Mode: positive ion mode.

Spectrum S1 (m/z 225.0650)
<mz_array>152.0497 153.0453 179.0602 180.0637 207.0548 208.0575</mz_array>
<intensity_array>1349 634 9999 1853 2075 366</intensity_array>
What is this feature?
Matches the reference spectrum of phenazine-1-carboxylic acid. Formula C13H8N2O2, ion [M+H]+, structure c1cccc2nc3cccc(C(=O)O)c3nc12. RT 225 s.

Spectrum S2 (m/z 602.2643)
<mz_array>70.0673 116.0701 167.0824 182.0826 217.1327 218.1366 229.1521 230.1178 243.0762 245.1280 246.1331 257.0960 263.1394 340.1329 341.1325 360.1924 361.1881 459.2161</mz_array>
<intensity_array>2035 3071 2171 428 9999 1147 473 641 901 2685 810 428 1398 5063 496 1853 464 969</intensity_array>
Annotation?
Assigned ions: 340.1329 C15H22N3O4S+, 217.1327 C13H17N2O+. C29H40N5O7S+; most likely C29H39N5O7S as [M+H]+. No structure assigned. Confidence 0.94. RT 199 s.
Candidates for C29H39N5O7S [M+H]+, with the chance of each: CSCCC(NC(=O)C1CCC(=O)N1)C(=O)N1CCCC1C(=O)NC(Cc1ccccc1)C(=O)N1CCCC1C(=O)O (in silico) 22% | not listed 78%

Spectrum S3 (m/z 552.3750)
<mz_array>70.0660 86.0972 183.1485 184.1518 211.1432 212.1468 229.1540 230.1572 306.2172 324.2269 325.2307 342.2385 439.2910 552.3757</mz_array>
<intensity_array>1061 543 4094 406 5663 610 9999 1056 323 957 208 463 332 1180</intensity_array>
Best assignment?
Fragment formulas: 324.2269 C17H30N3O3+, 229.1540 C11H21N2O3+, 211.1432 C11H19N2O2+, 183.1485 C10H19N2O+, 86.0972 C5H12N+, 70.0660 C4H8N+. C28H50N5O6+; most likely C28H49N5O6 as [M+H]+. No structure assigned. Likely class: Carboxylic acids and derivatives. Confidence 0.98. RT 199 s.
Candidates for C28H49N5O6 [M+H]+, with the chance of each: CC(C)CC(N)C(=O)N1CCCC1C(=O)NC(CC(C)C)C(=O)N1CCCC1C(=O)NC(CC(C)C)C(=O)O 33% | CCC(C)C(N)C(=O)N1CCCC1C(=O)NC(C(=O)N1CCCC1C(=O)NC(C(=O)O)C(C)CC)C(C)CC (in silico) 10% | not listed 57%

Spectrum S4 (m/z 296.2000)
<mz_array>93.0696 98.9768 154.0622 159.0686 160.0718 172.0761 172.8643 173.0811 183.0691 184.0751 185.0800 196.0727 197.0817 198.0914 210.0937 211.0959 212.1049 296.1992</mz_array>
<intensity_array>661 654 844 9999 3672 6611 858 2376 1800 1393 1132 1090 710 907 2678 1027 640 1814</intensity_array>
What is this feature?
Fragment formulas: 198.0914 C13H12NO+, 184.0751 C12H10NO+, 172.0761 C11H10NO+, 93.0696 C7H9+. Ion formula C20H26NO+; adduct and structure open. Likely class: Quinolines and derivatives. Confidence 0.99. RT 353 s.

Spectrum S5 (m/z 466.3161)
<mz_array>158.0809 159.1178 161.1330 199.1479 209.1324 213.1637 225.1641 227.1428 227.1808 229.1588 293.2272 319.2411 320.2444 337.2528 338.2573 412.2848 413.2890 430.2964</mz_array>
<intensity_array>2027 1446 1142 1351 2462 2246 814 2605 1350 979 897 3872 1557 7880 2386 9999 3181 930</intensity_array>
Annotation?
Assigned ions: 412.2848 C26H38NO3+, 337.2528 C24H33O+. [M+H]+ of C26H43NO6. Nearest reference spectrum glycocholic acid, CC(CCC(O)=NCC(=O)O)C1CCC2C3C(O)CC4CC(O)CCC4(C)C3CC(O)C12C; the fit is partial, so an isomer is as likely. RT 251 s.

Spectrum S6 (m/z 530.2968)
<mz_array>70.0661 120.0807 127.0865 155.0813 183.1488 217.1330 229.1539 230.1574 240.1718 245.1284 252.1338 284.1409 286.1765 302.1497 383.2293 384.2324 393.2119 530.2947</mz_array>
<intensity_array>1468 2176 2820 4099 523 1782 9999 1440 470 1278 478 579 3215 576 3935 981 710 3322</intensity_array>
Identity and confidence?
Fragment formulas: 383.2293 C18H31N4O5+, 229.1539 C11H21N2O3+, 155.0813 C7H11N2O2+. C27H40N5O6+; most likely C27H39N5O6 as [M+H]+. No structure assigned. Likely class: Polypeptides. Confidence 1.00. RT 165 s.
Candidates for C27H39N5O6 [M+H]+, with the chance of each: CCC(C)C(NC(=O)C1CCCN1C(=O)CNC(=O)C1CCCN1C(=O)C(N)Cc1ccccc1)C(=O)O 30% | CC(C)CC(NC(=O)C1CCCN1C(=O)CNC(=O)C1CCCN1C(=O)C(N)Cc1ccccc1)C(=O)O (in silico) 7% | not listed 63%

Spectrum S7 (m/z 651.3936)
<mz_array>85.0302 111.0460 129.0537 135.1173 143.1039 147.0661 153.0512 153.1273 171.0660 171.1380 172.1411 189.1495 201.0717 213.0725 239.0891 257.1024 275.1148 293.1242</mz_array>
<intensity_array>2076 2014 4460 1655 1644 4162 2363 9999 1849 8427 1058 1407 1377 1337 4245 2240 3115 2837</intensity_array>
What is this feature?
Assigned ions: 171.1380 C10H19O2+, 153.1273 C10H17O+. C32H59O13+; most likely C32H58O13 as [M+H]+. No structure assigned. Confidence 0.96. RT 364 s.
Candidates for C32H58O13 [M+H]+, with the chance of each: Rha-Rha-C10-C10, CCCCCCCC(CC(=O)O)OC(=O)CC(CCCCCCC)OC1OC(C)C(O)C(O)C1OC1OC(C)C(O)C(O)C1O 49% | CCCCCCCC(CC(=O)O)OC(=O)CC(CCCCCCC)OC1OC(C)C(O)C(OC2OC(C)C(O)C(O)C2O)C1O 8% | not listed 43%

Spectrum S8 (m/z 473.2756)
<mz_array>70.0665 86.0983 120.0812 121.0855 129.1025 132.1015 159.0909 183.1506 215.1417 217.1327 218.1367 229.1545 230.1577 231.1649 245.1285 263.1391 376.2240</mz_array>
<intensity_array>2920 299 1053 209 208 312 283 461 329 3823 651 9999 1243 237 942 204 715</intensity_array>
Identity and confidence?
Assigned ions: 245.1285 C14H17N2O2+, 229.1545 C11H21N2O3+, 217.1327 C13H17N2O+, 120.0812 C8H10N+. C25H37N4O5+; most likely C25H36N4O5 as [M+H]+. No structure assigned. Confidence 0.96. RT 176 s.
Candidates for C25H36N4O5 [M+H]+, with the chance of each: CCC(C)C(NC(=O)C1CCCN1C(=O)C(Cc1ccccc1)NC(=O)C1CCCN1)C(=O)O (in silico) 19% | CC(C)CC(NC(=O)C1CCCN1C(=O)C(Cc1ccccc1)NC(=O)C1CCCN1)C(=O)O (in silico) 3% | not listed 78%

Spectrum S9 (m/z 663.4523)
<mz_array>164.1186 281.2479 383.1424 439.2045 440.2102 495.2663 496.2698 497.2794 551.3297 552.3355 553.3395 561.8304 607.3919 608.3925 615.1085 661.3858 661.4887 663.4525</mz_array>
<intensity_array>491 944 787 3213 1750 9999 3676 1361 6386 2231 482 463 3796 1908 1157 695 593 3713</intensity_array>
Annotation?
Losses: C4H8 (butene) to 607.3919. C42H63O4P, [M+H]+: Tris(2,4-di-tert-butylphenyl)phosphate or an isomer (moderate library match). CC(C)(C)c1ccc(OP(=O)(Oc2ccc(C(C)(C)C)cc2C(C)(C)C)Oc2ccc(C(C)(C)C)cc2C(C)(C)C)c(C(C)(C)C)c1. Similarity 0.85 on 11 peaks. RT 647 s.

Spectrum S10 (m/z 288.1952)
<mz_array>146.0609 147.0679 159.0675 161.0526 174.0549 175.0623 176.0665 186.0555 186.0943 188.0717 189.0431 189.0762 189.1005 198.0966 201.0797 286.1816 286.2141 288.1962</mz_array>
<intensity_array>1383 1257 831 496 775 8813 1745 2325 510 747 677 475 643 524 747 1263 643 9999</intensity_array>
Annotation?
Ion formula C18H26NO2+; adduct and structure open. Confidence 0.98. RT 371 s.

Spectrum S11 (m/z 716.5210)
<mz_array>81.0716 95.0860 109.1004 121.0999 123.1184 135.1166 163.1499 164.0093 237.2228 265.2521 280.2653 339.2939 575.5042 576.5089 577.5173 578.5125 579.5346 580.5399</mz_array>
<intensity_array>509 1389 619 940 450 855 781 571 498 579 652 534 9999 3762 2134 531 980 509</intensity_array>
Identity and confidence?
Fragments are those of a phosphatidylethanolamine. Mass fits PE 34:2, C39H74NO8P, as [M+H]+. RT 567 s.

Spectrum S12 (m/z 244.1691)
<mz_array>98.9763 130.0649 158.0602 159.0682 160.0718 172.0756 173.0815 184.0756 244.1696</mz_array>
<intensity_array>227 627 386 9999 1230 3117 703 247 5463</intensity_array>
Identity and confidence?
Assigned ions: 172.0756 C11H10NO+, 130.0649 C9H8N+. Best structure, with high confidence: HHQ, CCCCCCCc1cc(=O)c2ccccc2[nH]1 (C16H21NO, [M+H]+). Confidence 1.00. RT 284 s.
Candidates for C16H21NO [M+H]+, with the chance of each: HHQ, CCCCCCCc1cc(=O)c2ccccc2[nH]1 100% | not listed 0%

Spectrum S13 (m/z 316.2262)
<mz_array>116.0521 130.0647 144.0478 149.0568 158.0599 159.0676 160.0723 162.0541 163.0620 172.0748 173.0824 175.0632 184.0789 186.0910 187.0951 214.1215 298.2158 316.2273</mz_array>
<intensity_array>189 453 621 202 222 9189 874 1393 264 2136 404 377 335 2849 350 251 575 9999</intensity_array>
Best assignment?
Assigned ions: 186.0910 C12H12NO+, 172.0748 C11H10NO+, 162.0541 C9H8NO2+. C20H30NO2+; most likely C20H29NO2 as [M+H]+. No structure assigned. Likely class: Quinolines and derivatives. Confidence 0.98. RT 382 s.
Candidates for C20H29NO2 [M+H]+, with the chance of each: CCCCCCCCCCCc1cc(O)c2ccccc2[n+]1[O-] (in silico) 13% | not listed 87%

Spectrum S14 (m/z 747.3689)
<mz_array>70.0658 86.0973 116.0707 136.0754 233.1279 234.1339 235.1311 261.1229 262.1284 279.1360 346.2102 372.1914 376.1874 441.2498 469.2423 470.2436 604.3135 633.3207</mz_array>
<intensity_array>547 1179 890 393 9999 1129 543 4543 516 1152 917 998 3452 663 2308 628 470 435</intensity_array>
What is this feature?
Fragment formulas: 261.1229 C14H17N2O3+, 233.1279 C13H17N2O2+. C39H51N6O9+; most likely C39H50N6O9 as [M+H]+. No structure assigned. Confidence 0.95. RT 218 s.
Candidates for C39H50N6O9 [M+H]+, with the chance of each: CC(C)CC(NC(=O)C(Cc1ccccc1)NC(=O)C1CCC(=O)N1)C(=O)N1CCCC1C(=O)NC(Cc1ccc(O)cc1)C(=O)N1CCCC1C(=O)O (in silico) 18% | not listed 82%

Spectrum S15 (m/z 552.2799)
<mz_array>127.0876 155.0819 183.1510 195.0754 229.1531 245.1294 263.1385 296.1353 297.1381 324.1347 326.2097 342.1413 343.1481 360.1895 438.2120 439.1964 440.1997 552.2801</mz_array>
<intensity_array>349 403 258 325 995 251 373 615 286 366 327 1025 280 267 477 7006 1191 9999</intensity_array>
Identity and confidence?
Peaks explained: 263.1385 C14H19N2O3+, 229.1531 C9H22N2NaO3+, 155.0819 C7H11N2O2+. C27H39N5NaO6+; most likely C27H39N5O6 as [M+Na]+. No structure assigned. Confidence 0.96. RT 183 s.
Candidates for C27H39N5O6 [M+Na]+, with the chance of each: CCC(C)C(NC(=O)C1CCCN1C(=O)C(Cc1ccccc1)NC(=O)C1CCCN1C(=O)CN)C(=O)O 48% | CC(C)CC(NC(=O)C1CCCN1C(=O)C(Cc1ccccc1)NC(=O)C1CCCN1C(=O)CN)C(=O)O 11% | not listed 41%

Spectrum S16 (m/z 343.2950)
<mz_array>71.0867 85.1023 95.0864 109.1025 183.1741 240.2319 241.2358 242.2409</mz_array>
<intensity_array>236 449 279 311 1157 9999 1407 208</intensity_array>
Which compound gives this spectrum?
Peaks explained: 240.2319 C15H30NO+, 183.1741 C12H23O+, 95.0864 C7H11+. C19H38N2O3, seen as [M+H]+. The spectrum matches Lauramidopropyl betaine, C(C(=O)[O-])[N+](C)(C)CCCNC(=O)CCCCCCCCCCC (MSI level 2). The spectrum does not place double bonds or branches. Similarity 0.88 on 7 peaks. RT 279 s.

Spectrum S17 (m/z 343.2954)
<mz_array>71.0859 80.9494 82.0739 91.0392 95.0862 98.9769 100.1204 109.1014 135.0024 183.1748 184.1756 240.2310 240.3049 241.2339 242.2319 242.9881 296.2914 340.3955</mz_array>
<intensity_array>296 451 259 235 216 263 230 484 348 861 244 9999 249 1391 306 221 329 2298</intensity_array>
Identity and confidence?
Fragments: 240.2310 C15H30NO+, 183.1748 C12H23O+. Ion formula C19H39N2O3+; adduct and structure open. Confidence 1.00. RT 753 s.

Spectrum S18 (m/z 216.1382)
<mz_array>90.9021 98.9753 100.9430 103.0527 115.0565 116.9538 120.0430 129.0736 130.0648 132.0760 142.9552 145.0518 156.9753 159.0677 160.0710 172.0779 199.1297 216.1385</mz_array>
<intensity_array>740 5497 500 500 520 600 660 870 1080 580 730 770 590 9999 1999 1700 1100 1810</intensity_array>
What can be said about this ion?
C14H18NO+; most likely C14H17NO as [M+H]+. No structure assigned. Confidence 0.96. RT 224 s.
Candidates for C14H17NO [M+H]+, with the chance of each: Pseudane V, CCCCCc1cc(=O)c2ccccc2[nH]1 22% | 2-isopentylquinoline-4-one, CC(C)CCc1cc(=O)c2ccccc2[nH]1 5% | not listed 73%

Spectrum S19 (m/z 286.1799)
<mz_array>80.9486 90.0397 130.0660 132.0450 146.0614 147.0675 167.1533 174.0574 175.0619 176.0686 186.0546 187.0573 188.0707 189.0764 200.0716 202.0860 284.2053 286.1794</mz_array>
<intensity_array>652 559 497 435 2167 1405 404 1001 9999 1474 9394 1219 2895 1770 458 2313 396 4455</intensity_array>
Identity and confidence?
C18H24NO2+; most likely C18H23NO2 as [M+H]+. No structure assigned. Confidence 0.93. RT 547 s.
Candidates for C18H23NO2 [M+H]+, with the chance of each: 1-hydroxy-2-(non-1-en-1-yl)quinolin-4-one, CCCCCCCC=Cc1cc(=O)c2ccccc2n1O 30% | CCCCCCCC=Cc1[nH]c2ccccc2c(=O)c1O (in silico) 12% | not listed 58%

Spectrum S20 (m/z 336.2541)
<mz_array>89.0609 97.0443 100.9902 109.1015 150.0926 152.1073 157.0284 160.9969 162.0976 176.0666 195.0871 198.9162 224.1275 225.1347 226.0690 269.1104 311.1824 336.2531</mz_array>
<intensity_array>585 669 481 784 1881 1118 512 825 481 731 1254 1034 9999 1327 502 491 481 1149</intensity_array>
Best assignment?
Fragment formulas: 224.1275 C12H18NO3+, 152.1073 C9H14NO+. Ion formula C20H34NO3+; adduct and structure open. Confidence 0.99. RT 454 s.

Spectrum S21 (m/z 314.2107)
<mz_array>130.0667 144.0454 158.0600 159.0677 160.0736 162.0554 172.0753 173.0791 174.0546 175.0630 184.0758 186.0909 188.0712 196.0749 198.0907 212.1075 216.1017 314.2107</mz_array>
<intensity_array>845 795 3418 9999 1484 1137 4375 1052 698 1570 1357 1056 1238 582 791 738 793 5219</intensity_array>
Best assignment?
Assigned ions: 188.0712 C11H10NO2+, 186.0909 C12H12NO+, 184.0758 C12H10NO+, 172.0753 C11H10NO+, 162.0554 C9H8NO2+, 158.0600 C10H8NO+. C20H28NO2+; most likely C20H27NO2 as [M+H]+. No structure assigned. Likely class: Quinolines and derivatives. Confidence 0.92. RT 352 s.
Candidates for C20H27NO2 [M+H]+, with the chance of each: 2-((Z)-undec-4'-enyl)-4-hydroxyquinoline N-oxide, CCCCCCC=CCCCc1cc(O)c2ccccc2[n+]1[O-] 30% | not listed 70%

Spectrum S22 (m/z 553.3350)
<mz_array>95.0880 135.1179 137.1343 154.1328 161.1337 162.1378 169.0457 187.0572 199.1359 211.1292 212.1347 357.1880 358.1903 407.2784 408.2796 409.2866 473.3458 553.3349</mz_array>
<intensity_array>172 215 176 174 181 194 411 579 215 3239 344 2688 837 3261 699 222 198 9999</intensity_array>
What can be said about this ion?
Main product ions: 357.1880 C16H30NaO7+, 211.1292 C10H20NaO3+, 187.0572 C6H12NaO5+. C28H50NaO9+; most likely C28H50O9 as [M+Na]+. No structure assigned. Confidence 0.96. RT 413 s.
Candidates for C28H50O9 [M+Na]+, with the chance of each: CCCCCCC=CCC(CC(=O)OC(CCCCCCC)CC(=O)O)OC1OC(C)C(O)C(O)C1O 12% | CCCCCCCC=CC(CC(=O)O)OC(=O)CC(CCCCCCC)OC1OC(C)C(O)C(O)C1O (in silico) 11% | not listed 77%

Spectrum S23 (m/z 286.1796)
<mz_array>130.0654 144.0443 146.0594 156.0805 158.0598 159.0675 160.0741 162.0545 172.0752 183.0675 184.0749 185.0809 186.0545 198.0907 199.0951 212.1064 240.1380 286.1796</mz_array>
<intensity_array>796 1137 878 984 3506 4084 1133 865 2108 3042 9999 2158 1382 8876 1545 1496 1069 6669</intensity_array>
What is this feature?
Main product ions: 198.0907 C13H12NO+, 184.0749 C12H10NO+, 158.0598 C10H8NO+. [M+H]+ of C18H23NO2; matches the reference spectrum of c1ccc2c(O)c(C)c(CC=CCCCCC)[n+]([O-])c2c1. RT 321 s.

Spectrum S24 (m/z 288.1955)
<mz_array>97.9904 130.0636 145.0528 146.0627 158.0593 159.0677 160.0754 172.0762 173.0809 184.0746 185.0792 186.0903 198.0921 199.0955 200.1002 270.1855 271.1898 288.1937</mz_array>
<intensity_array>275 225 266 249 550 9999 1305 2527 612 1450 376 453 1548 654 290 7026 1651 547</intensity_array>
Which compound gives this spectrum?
Fragments: 270.1855 C18H24NO+, 172.0762 C11H10NO+. Ion formula C18H26NO2+; adduct and structure open. Confidence 1.00. RT 269 s.

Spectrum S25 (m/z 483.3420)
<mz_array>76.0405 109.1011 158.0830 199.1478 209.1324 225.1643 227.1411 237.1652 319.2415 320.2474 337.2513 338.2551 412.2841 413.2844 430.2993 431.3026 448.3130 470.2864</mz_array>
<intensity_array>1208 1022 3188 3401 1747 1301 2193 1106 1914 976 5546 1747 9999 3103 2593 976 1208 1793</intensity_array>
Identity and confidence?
Assigned ions: 412.2841 C26H38NO3+, 337.2513 C24H33O+. C26H43NO6, [M+NH4]+: glycocholic acid or an isomer (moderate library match). CC(CCC(O)=NCC(=O)O)C1CCC2C3C(O)CC4CC(O)CCC4(C)C3CC(O)C12C. RT 253 s.

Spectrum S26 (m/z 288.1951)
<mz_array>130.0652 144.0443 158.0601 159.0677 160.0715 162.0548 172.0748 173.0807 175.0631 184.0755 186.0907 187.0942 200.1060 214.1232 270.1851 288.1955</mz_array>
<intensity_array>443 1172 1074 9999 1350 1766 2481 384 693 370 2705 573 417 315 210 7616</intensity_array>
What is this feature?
Assigned ions: 186.0907 C12H12NO+, 172.0748 C11H10NO+, 162.0548 C9H8NO2+. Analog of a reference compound (CCCCCCCCCc1c(C)c(O)c2ccccc2[n+]1[O-]); mass difference -14.0157, -CH2. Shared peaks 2, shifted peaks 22. Ion C18H26NO2+, neutral C18H25NO2. Likely change: one CH2 fewer (demethylated form or lower homolog). Treat the relationship as a lead only. RT 333 s.

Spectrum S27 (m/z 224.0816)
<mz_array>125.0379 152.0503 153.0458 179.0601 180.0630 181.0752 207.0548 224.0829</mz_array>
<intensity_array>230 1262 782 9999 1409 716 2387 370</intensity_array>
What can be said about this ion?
The precursor loses H3N (ammonia) to 207.0548, CH3NO (formamide (or NH3 + CO)) to 179.0601. Level 3: C13H9N3O | [M+H]+ | phenazine-1-carboxamide or isomer | NC(=O)c1cccc2nc3ccccc3nc12. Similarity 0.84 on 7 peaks. RT 207 s.

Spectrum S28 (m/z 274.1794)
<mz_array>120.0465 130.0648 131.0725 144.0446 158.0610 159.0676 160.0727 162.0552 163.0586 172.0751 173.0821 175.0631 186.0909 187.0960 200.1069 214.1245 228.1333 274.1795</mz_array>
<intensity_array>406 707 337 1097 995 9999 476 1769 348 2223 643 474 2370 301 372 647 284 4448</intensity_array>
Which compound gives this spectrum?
Peaks explained: 186.0909 C12H12NO+, 172.0751 C11H10NO+, 162.0552 C9H8NO2+, 144.0446 C9H6NO+. C17H24NO2+; most likely C17H23NO2 as [M+H]+. No structure assigned. Likely class: Quinolines and derivatives. Confidence 0.98. RT 310 s.
Candidates for C17H23NO2 [M+H]+, with the chance of each: 2-n-octyl-4-hydroxyquinoline N-oxide, CCCCCCCCc1cc(O)c2ccccc2[n+]1[O-] 48% | 2-heptyl-1-methoxy-4(1H)-quinolinone, CCCCCCCc1cc(=O)c2ccccc2n1OC 5% | not listed 47%

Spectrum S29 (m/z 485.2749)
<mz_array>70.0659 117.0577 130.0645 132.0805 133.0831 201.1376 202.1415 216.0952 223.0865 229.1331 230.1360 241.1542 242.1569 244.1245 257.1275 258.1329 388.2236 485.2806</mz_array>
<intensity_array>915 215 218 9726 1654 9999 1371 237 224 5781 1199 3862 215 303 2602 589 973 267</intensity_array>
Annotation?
Peaks explained: 388.2236 C21H30N3O4+, 257.1275 C15H17N2O2+, 241.1542 C12H21N2O3+, 229.1331 C14H17N2O+, 201.1376 C13H17N2+, 132.0805 C9H10N+. C26H37N4O5+; most likely C26H36N4O5 as [M+H]+. No structure assigned. Confidence 0.92. RT 191 s.

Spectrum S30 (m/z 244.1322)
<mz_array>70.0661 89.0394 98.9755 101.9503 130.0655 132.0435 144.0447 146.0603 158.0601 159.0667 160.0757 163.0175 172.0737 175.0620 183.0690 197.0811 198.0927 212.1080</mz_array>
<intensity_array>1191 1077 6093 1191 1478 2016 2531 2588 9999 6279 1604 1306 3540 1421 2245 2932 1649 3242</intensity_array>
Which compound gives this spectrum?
Fragments: 212.1080 C14H14NO+, 158.0601 C10H8NO+, 146.0603 C9H8NO+. C15H18NO2+; most likely C15H17NO2 as [M+H]+. No structure assigned. Confidence 0.91. RT 236 s.

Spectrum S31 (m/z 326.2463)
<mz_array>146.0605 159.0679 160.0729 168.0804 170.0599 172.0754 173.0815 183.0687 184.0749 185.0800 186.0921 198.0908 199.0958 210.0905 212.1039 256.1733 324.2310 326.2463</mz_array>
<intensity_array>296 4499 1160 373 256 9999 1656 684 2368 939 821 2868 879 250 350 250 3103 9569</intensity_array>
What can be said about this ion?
Assigned ions: 198.0908 C13H12NO+, 186.0921 C12H12NO+, 184.0749 C12H10NO+, 172.0754 C11H10NO+. C22H32NO+; most likely C22H31NO as [M+H]+. No structure assigned. Confidence 0.95. RT 401 s.
Candidates for C22H31NO [M+H]+, with the chance of each: 2-[(E)-tridec-4-enyl]-1H-quinolin-4-one, CCCCCCCCC=CCCCc1cc(=O)c2ccccc2[nH]1 30% | not listed 70%

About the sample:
Sample origin: Pseudomonas aeruginosa
MS platform: maXis
Method: Bruker maXis LC-MS/MS
Strain: PA14
Project: MIMB Feature Based Molecular Networking for Metabolite Annotation Sample Data
Tags: Pseudomonas aeruginosa
Accession: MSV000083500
